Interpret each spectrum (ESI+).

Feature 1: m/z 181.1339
70.0656 14 (C4H8N+)
80.0497 4
85.0648 3
86.0966 100 (C5H12N+ loss of C5H5NO)
87.0996 3
93.0699 3
98.0602 7 (C5H8NO+ loss of C5H9N)
111.0555 3
111.9687 3
121.1016 6 (C9H13+ loss of CH4N2O)
123.0806 20 (C8H11O+ loss of C2H6N2)
124.8312 3
125.0715 4 (C6H9N2O+ loss of C4H8)
135.0811 4 (C9H11O+ loss of CH6N2)
136.0763 14 (C8H10NO+ loss of C2H7N)
138.0923 3
139.0867 3
150.0551 3
150.0909 6 (C9H12NO+ loss of CH5N)
152.1069 4
154.1227 4 (C9H16NO+ loss of HCN)
163.1232 13 (C10H15N2+ loss of H2O)
164.0707 10
164.1070 14 (C10H14NO+ loss of NH3)
181.1336 44 (C10H17N2O+ (precursor))
ID: Composition C10H17N2O+; not identified further. Confidence 0.98. Eluted at 140 s.

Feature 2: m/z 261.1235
70.0655 9 (C4H8N+)
86.0602 32 (C4H8NO+)
95.0859 3
97.0651 7 (C6H9O+)
101.0600 13 (C5H9O2+)
109.0650 12 (C7H9O+)
109.1012 4 (C8H13+)
114.0552 9 (C5H8NO2+)
115.0757 3
120.0811 100 (C8H10N+)
121.0846 3
123.0806 7 (C8H11O+)
131.0500 10 (C9H7O+)
137.0965 4 (C9H13O+)
165.0910 4
167.0706 4
169.0861 27 (C9H13O3+ loss of C5H4N2)
170.0690 4
179.1071 4
185.0813 5
215.0819 3
215.1189 4
217.0977 3
233.1285 4
234.1601 4
243.1504 4
244.1447 3
261.1239 34 (C14H17N2O3+ (precursor))
ID: Composition C14H17N2O3+; not identified further. Class: Carboxylic acids and derivatives. Confidence 1.00. Eluted at 140 s.

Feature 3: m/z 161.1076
84.0810 2 (C5H10N+ loss of C5H3N)
101.9499 1
118.0652 2 (C8H8N+ loss of C2H5N)
120.0813 1 (C8H10N+ loss of C2H3N)
128.0705 1
132.0806 1 (C9H10N+ loss of CH3N)
133.0763 1 (C8H9N2+ loss of C2H4)
134.0608 1
143.0606 1
144.0812 1 (C10H10N+ loss of NH3)
145.0643 1
146.0838 1 (C9H10N2+•)
161.1075 100 (C10H13N2+ (precursor))
ID: Composition C10H13N2+; not identified further. Confidence 0.98. Eluted at 140 s.

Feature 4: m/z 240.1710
70.0655 94 (C4H8N+)
86.0965 9 (C5H12N+)
97.0653 2
98.0602 2
101.0598 3
105.0337 4 (C7H5O+)
112.0758 2
114.0916 3
124.0764 3
127.0869 100 (C6H11N2O+)
128.0900 3
139.0864 3
141.1031 3
143.1181 16 (C7H15N2O+ loss of C5H7NO)
148.0764 2
155.0815 22 (C7H11N2O2+ loss of C5H11N)
163.0753 3
183.1497 37 (C10H19N2O+ loss of C2H3NO)
204.1397 4
221.1657 2
223.1445 13 (C12H19N2O2+ loss of NH3)
240.1730 4 (C12H22N3O2+ (precursor))
ID: Composition C12H22N3O2+; not identified further. Class: Carboxylic acids and derivatives. Confidence 0.99. Eluted at 140 s.

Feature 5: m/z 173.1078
71.0497 1
82.0528 1
91.0544 1 (C7H7+ loss of C4H6N2)
95.0605 11 (C5H7N2+ loss of C6H6)
97.0649 2
99.0439 1
105.0702 1 (C8H9+ loss of C3H4N2)
109.1010 1
136.1650 1
138.0498 1
173.1077 100 (C11H13N2+ (precursor))
ID: Composition C11H13N2+; not identified further. Class: Benzene and substituted derivatives. Confidence 0.98. Eluted at 140 s.

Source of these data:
Source: Homo sapiens
MS platform: Q Exactive
Preparation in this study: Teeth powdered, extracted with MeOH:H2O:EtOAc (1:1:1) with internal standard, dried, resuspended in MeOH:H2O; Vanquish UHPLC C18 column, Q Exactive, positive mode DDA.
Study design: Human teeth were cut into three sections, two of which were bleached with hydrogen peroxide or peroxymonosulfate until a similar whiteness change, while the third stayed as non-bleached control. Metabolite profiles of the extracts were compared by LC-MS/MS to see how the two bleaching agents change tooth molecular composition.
Treatment: hydrogen peroxide bleaching
Material: tooth crown (enamel and dentin)
Method: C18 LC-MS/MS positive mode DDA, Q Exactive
Data set: phase 3 300 human teeth samples
Keywords: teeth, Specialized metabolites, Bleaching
